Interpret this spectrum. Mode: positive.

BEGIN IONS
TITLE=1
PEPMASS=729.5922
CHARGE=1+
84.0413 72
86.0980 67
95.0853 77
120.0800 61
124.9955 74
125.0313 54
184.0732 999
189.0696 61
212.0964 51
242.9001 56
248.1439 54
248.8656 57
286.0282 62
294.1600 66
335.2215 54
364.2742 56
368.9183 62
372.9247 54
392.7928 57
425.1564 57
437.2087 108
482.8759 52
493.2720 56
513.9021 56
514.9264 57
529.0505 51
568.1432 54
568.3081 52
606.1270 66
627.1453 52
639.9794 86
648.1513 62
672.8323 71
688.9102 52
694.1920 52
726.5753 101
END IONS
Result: [M+H]+ of SM 36:2;O2, C41H81N2O6P (rule-based lipid annotation). Only the total of carbons and double bonds is known. RT = 6.7 min.
Annotated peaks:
- 95.0853 = C7H11+
- 120.0800 = C8H10N+
- 184.0732 = C5H15NO4P+
- 189.0696 = C15H9+
- 248.1439 = C18H18N+

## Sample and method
Instrument: maXis 4G
This injection: run type: blank
Study: Nobel twin study blood plasma
Tags: blood, serum, twins, NAFLD, Cirrhosis
Accession: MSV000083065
